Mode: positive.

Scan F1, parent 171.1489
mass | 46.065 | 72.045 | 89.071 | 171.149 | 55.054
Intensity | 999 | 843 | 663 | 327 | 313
ann | C2H8N+ loss of C7H11NO | C3H6NO+ loss of C6H13N | C3H9N2O+ loss of C6H10 | C9H19N2O+ (precursor) | C4H7+ loss of C5H12N2O
Annotation: Best structure, with high confidence: 3-Cyclohexyl-1,1-dimethylurea, CN(C)C(=O)NC1CCCCC1 (C9H18N2O, [M+H]+). RT = 6.1 min CE 50.
Structure candidates for C9H18N2O [M+H]+, most likely first: 3-Cyclohexyl-1,1-dimethylurea, CN(C)C(=O)NC1CCCCC1 0.92; something else 0.08

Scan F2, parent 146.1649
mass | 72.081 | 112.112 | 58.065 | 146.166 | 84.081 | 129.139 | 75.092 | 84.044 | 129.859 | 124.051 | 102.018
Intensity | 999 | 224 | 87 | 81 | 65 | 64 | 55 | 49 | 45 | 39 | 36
ann | C4H10N+ loss of C3H10N2 | - | C3H8N+ loss of C4H12N2 | C7H20N3+ (precursor) | - | C7H17N2+ loss of NH3 | C3H11N2+ loss of C4H9N | - | - | - | -
Annotation: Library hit: spermidine; C7H19N3; [M+H]+; NCCCCNCCCN. RT = 6.1 min CE 50.

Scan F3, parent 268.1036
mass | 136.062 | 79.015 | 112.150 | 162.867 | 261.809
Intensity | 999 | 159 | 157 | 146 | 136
ann | C5H6N5+ loss of C5H8O4 | - | - | - | -
Annotation: Ion formula C10H14N5O4+; adduct and structure open. RT = 6.1 min CE 50.
Structure candidates for C10H13N5O4 [M+H]+, most likely first: 2-(hydroxymethyl)-5-(2-imino-1H-purin-9-yl)oxolane-3,4-diol, N=c1nc2c(c[nH]1)ncn2C1OC(CO)C(O)C1O 0.15; Adenosine, Nc1ncnc2c1ncn2C1OC(CO)C(O)C1O 0.06; 2-(6-aminopurin-9-yl)oxane-3,4,5-triol, Nc1ncnc2c1ncn2C1OCC(O)C(O)C1O 0.04; something else 0.75

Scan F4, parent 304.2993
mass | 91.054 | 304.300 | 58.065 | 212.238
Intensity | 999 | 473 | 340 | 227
ann | C7H7+ | C21H38N+ (precursor) | C3H8N+ | C14H30N+ loss of C7H8
Annotation: Benzododecinium, CCCCCCCCCCCC[N+](C)(C)Cc1ccccc1 or a close isomer (C21H38N, [M]+). RT = 6.1 min CE 50.
Structure candidates for C21H38N [M]+, most likely first: Benzododecinium, CCCCCCCCCCCC[N+](C)(C)Cc1ccccc1 0.97; something else 0.03

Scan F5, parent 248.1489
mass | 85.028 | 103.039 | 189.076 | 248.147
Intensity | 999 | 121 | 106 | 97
ann | C4H5O2+ loss of C7H17NO3 | C4H7O3+ loss of C7H15NO2 | C8H13O5+ loss of C3H9N | C11H22NO5+ (precursor)
Annotation: Ion formula C11H22NO5+; adduct and structure open. RT = 6.1 min CE 50.

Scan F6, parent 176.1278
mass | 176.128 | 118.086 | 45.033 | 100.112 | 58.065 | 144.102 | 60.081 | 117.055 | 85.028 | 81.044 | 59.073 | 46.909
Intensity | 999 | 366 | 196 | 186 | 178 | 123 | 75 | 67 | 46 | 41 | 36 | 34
ann | C8H18NO3+ (precursor) | C5H12NO2+ loss of C3H6O | C2H5O+ loss of C6H13NO2 | C6H14N+ loss of C2H4O3 | C3H8N+ loss of C5H10O3 | C7H14NO2+ loss of CH4O | C3H10N+ loss of C5H8O3 | C5H9O3+ loss of C3H9N | C4H5O2+ loss of C4H13NO | - | - | -
Annotation: Ion formula C8H18NO3+; adduct and structure open. RT = 6.2 min CE 50.

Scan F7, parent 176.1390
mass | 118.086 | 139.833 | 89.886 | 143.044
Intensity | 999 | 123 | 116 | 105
ann | C5H12NO2+ loss of C2H6N2 | - | - | -
Annotation: Ion formula C7H18N3O2+; adduct and structure open. RT = 6.2 min CE 50.
Structure candidates for C7H14N2O2 [M+NH4]+, most likely first: 3-[Bis(2-hydroxyethyl)amino]propanenitrile, N#CCCN(CCO)CCO 0.10; something else 0.90

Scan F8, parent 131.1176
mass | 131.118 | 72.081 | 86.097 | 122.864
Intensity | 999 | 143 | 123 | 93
ann | C6H15N2O+ (precursor) | C4H10N+ loss of C2H5NO | C5H12N+ loss of CH3NO | -
Annotation: C6H15N2O+; most likely C6H14N2O as [M+H]+. No structure assigned. RT = 6.2 min CE 50.
Structure candidates for C6H14N2O [M+H]+, most likely first: isoleucinamide, CCC(C)C(N)C(N)=O 0.30; CC(C)CC(N)C(N)=O 0.08; 2-(ethylamino)butanamide, CCNC(CC)C(N)=O 0.07; something else 0.55

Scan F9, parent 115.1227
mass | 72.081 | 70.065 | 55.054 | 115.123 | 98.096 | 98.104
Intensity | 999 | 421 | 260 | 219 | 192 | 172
ann | C4H10N+ loss of C2H5N | C4H8N+ loss of C2H7N | C4H7+ loss of C2H8N2 | C6H15N2+ (precursor) | C6H12N+ loss of NH3 | -
Annotation: C6H15N2+; most likely C6H14N2 as [M+H]+. No structure assigned. RT = 6.2 min CE 50.
Structure candidates for C6H14N2 [M+H]+, most likely first: 2,4,5-trimethylimidazolidine, CC1NC(C)C(C)N1 0.05; 2-methyl-1,3-diazepane, CC1NCCCCN1 0.04; N'-ethenylbutane-1,4-diamine, C=CNCCCCN 0.04; 2-(aziridin-1-yl)-2-methylpropan-1-amine, CC(C)(CN)N1CC1 0.03; something else 0.84

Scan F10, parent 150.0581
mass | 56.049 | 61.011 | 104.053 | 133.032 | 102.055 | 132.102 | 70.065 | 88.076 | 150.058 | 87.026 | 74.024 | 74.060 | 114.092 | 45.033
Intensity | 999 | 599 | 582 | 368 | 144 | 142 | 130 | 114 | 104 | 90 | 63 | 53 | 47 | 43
ann | C3H6N+ loss of C2H6O2S | C2H5S+ loss of C3H7NO2 | C4H10NS+ loss of CH2O2 | C5H9O2S+ loss of NH3 | C4H8NO2+ loss of CH4S | - | - | - | C5H12NO2S+ (precursor) | C4H7S+ loss of CH5NO2 | C2H4NO2+ loss of C3H8S | C3H8NO+ loss of C2H4OS | - | -
Annotation: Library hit: Methionine; C5H11NO2S; [M+H]+; CSCCC(N)C(=O)O. RT = 6.2 min CE 50.

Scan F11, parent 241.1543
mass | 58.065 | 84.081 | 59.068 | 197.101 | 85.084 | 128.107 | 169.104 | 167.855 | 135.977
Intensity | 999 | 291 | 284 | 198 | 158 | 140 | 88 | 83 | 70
ann | C3H8N+ loss of C9H13NO3 | C5H10N+ loss of C7H11NO3 | - | - | - | C7H14NO+ loss of C5H7NO2 | - | - | -
Annotation: Ion formula C12H21N2O3+; adduct and structure open. RT = 6.2 min CE 50.
Structure candidates for C12H17NO3 [M+NH4]+, most likely first: Ethamivan, CCN(CC)C(=O)c1ccc(O)c(OC)c1 0.15; something else 0.85

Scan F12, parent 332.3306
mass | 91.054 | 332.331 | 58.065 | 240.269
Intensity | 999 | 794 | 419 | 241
ann | C7H7+ | C23H42N+ (precursor) | C3H8N+ | C16H34N+ loss of C7H8
Annotation: Benzyl-dimethyl-tetradecylammonium, CCCCCCCCCCCCCC[N+](C)(C)Cc1ccccc1 or a close isomer (C23H42N, [M]+). RT = 6.2 min CE 50.
Structure candidates for C23H42N [M]+, most likely first: Benzyl-dimethyl-tetradecylammonium, CCCCCCCCCCCCCC[N+](C)(C)Cc1ccccc1 0.97; something else 0.03

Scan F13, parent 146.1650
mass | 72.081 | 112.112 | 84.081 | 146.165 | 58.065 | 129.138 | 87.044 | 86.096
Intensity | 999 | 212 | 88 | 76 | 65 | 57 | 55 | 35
ann | C4H10N+ loss of C3H10N2 | - | - | C7H20N3+ (precursor) | C3H8N+ loss of C4H12N2 | C7H17N2+ loss of NH3 | - | -
Annotation: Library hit: spermidine; C7H19N3; [M+H]+; NCCCCNCCCN. RT = 6.2 min CE 50.

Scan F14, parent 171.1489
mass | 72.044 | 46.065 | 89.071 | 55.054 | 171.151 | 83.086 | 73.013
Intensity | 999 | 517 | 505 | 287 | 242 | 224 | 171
ann | C3H6NO+ loss of C6H13N | C2H8N+ loss of C7H11NO | C3H9N2O+ loss of C6H10 | C4H7+ loss of C5H12N2O | C9H19N2O+ (precursor) | C6H11+ loss of C3H8N2O | -
Annotation: Best structure, with high confidence: 3-Cyclohexyl-1,1-dimethylurea, CN(C)C(=O)NC1CCCCC1 (C9H18N2O, [M+H]+). RT = 6.2 min CE 50.
Structure candidates for C9H18N2O [M+H]+, most likely first: 3-Cyclohexyl-1,1-dimethylurea, CN(C)C(=O)NC1CCCCC1 0.92; something else 0.08

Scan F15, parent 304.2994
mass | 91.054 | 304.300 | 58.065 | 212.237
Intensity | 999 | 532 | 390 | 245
ann | C7H7+ | C21H38N+ (precursor) | C3H8N+ | C14H30N+ loss of C7H8
Annotation: Benzododecinium, CCCCCCCCCCCC[N+](C)(C)Cc1ccccc1 or a close isomer (C21H38N, [M]+). RT = 6.2 min CE 50.
Structure candidates for C21H38N [M]+, most likely first: Benzododecinium, CCCCCCCCCCCC[N+](C)(C)Cc1ccccc1 0.97; something else 0.03

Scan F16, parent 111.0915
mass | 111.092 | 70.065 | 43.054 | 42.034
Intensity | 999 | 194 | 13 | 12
ann | C6H11N2+ (precursor) | C4H8N+ loss of C2H3N | C3H7+ loss of C3H4N2 | C2H4N+ loss of C4H7N
Annotation: Ion formula C6H11N2+; adduct and structure open. RT = 6.2 min CE 50.

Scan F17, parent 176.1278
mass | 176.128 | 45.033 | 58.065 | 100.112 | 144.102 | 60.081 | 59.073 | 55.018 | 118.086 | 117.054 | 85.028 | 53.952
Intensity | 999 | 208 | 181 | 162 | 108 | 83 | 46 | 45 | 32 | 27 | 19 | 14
ann | C8H18NO3+ (precursor) | C2H5O+ loss of C6H13NO2 | C3H8N+ loss of C5H10O3 | C6H14N+ loss of C2H4O3 | C7H14NO2+ loss of CH4O | C3H10N+ loss of C5H8O3 | - | C3H3O+ loss of C5H15NO2 | C5H12NO2+ loss of C3H6O | C5H9O3+ loss of C3H9N | C4H5O2+ loss of C4H13NO | -
Annotation: Ion formula C8H18NO3+; adduct and structure open. RT = 6.2 min CE 50.

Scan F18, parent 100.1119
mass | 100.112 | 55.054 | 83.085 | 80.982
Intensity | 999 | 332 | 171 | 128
ann | C6H14N+ (precursor) | C4H7+ loss of C2H7N | C6H11+ loss of NH3 | -
Annotation: Ion formula C6H14N+; adduct and structure open. RT = 6.2 min CE 50.

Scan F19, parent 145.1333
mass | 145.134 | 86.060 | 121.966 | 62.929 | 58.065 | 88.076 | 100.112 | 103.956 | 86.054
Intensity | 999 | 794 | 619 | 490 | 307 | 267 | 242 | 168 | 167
ann | C7H17N2O+ (precursor) | C4H8NO+ loss of C3H9N | - | - | C3H8N+ loss of C4H9NO | C4H10NO+ loss of C3H7N | C6H14N+ loss of CH3NO | - | -
Annotation: Ion formula C7H17N2O+; adduct and structure open. RT = 6.2 min CE 50.

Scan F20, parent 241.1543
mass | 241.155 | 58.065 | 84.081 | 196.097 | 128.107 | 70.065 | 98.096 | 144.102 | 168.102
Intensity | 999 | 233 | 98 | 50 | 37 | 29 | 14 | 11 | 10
ann | C12H21N2O3+ (precursor) | C3H8N+ loss of C9H13NO3 | C5H10N+ loss of C7H11NO3 | C10H14NO3+ loss of C2H7N | C7H14NO+ loss of C5H7NO2 | C4H8N+ loss of C8H13NO3 | C6H12N+ loss of C6H9NO3 | C7H14NO2+ loss of C5H7NO | C9H14NO2+ loss of C3H7NO
Annotation: Ion formula C12H21N2O3+; adduct and structure open. RT = 6.3 min CE 50.
Structure candidates, most likely first: N,N-dimethyl-prolyl-proline, C[N+]1(C)CCCC1C(=O)N1CCCC1C(=O)O as [M]+ 0.30; CN(C)CCC=CC(=O)N1CCCC1C(=O)O as [M+H]+ (in silico) 0.03; something else 0.67

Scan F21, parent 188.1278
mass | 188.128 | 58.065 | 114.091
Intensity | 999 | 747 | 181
ann | C9H18NO3+ (precursor) | C3H8N+ loss of C6H10O3 | C6H12NO+ loss of C3H6O2
Annotation: Ion formula C9H18NO3+; adduct and structure open. RT = 6.3 min CE 50.

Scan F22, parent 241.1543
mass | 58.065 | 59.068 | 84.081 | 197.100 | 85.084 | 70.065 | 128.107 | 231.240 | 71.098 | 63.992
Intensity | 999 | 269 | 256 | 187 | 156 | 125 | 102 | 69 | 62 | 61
ann | C3H8N+ loss of C9H13NO3 | - | C5H10N+ loss of C7H11NO3 | - | - | C4H8N+ loss of C8H13NO3 | C7H14NO+ loss of C5H7NO2 | - | - | -
Annotation: Ion formula C12H21N2O3+; adduct and structure open. RT = 6.3 min CE 50.
Structure candidates for C12H17NO3 [M+NH4]+, most likely first: Ethamivan, CCN(CC)C(=O)c1ccc(O)c(OC)c1 0.15; something else 0.85

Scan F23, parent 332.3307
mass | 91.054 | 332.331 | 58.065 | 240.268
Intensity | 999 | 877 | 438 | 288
ann | C7H7+ | C23H42N+ (precursor) | C3H8N+ | C16H34N+ loss of C7H8
Annotation: Ion formula C23H42N+; adduct and structure open. RT = 6.3 min CE 50.

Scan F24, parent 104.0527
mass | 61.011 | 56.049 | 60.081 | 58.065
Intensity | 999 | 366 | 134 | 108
ann | C2H5S+ loss of C2H5N | C3H6N+ loss of CH4S | C3H10N+ loss of CS | C3H8N+ loss of CH2S
Annotation: Ion formula C4H10NS+; adduct and structure open. Possibly formed in the source. RT = 6.3 min CE 50.

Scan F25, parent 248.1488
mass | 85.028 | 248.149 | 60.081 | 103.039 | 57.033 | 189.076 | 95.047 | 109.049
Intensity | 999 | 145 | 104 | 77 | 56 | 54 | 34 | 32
ann | C4H5O2+ loss of C7H17NO3 | C11H22NO5+ (precursor) | C3H10N+ loss of C8H12O5 | C4H7O3+ loss of C7H15NO2 | C3H5O+ loss of C8H17NO4 | C8H13O5+ loss of C3H9N | - | -
Annotation: acylcarnitine; CAR 4:0;O; C11H21NO5; [M+H]+. RT = 6.3 min CE 50.

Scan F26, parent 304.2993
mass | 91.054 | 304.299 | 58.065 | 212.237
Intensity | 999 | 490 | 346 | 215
ann | C7H7+ | C21H38N+ (precursor) | C3H8N+ | C14H30N+ loss of C7H8
Annotation: Ion formula C21H38N+; adduct and structure open. Likely class: Benzene and substituted derivatives. RT = 6.3 min CE 50.

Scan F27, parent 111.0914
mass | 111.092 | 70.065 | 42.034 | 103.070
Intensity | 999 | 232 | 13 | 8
ann | C6H11N2+ (precursor) | C4H8N+ loss of C2H3N | C2H4N+ loss of C4H7N | -
Annotation: Ion formula C6H11N2+; adduct and structure open. RT = 6.3 min CE 50.

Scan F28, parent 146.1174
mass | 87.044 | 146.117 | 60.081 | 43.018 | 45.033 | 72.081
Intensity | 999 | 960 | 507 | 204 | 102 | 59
ann | C4H7O2+ loss of C3H9N | C7H16NO2+ (precursor) | C3H10N+ loss of C4H6O2 | C2H3O+ loss of C5H13NO | C2H5O+ loss of C5H11NO | C4H10N+ loss of C3H6O2
Annotation: Ion formula C7H16NO2+; adduct and structure open. RT = 6.3 min CE 50.

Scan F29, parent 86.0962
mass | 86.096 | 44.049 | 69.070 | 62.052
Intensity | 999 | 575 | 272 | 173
ann | C5H12N+ (precursor) | C2H6N+ loss of C3H6 | C5H9+ loss of NH3 | -
Annotation: Ion formula C5H12N+; adduct and structure open. Possibly formed in the source. RT = 6.3 min CE 50.

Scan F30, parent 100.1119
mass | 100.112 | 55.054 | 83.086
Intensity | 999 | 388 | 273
ann | C6H14N+ (precursor) | C4H7+ loss of C2H7N | C6H11+ loss of NH3
Annotation: Ion formula C6H14N+; adduct and structure open. RT = 6.3 min CE 50.

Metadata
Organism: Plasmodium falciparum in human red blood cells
Acquired on: Thermo Orbitrap Exploris 240
Strain: PfD7-GFP
Health: infected
Time: 12 h
Treatment: vehicle (DMSO)
Material: red blood cells
This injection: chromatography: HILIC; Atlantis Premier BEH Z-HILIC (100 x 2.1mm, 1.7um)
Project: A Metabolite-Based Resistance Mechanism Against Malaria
